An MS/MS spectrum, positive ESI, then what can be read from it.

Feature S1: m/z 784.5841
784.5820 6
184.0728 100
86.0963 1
Likely formula C44H82NO8P ([M+H]+, ion C44H83NO8P+). Likely class: Glycerophospholipids.
Fragment ions: 184.0728 = C5H15NO4P+; 784.5820 = C44H83NO8P+ (precursor)

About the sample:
Sample origin: Homo sapiens
MS platform: Thermo Q Exactive Orbitrap
This injection: extract: butanol-methanol 1:1; genotype: THEM6 overexpression; strain: CWR22res; material: prostate cancer cells; chromatography: Reversed phase; Acquity CSH C18 (100 x 2.1mm, 1.7um); condition: CWR22res_T6_OE
Title: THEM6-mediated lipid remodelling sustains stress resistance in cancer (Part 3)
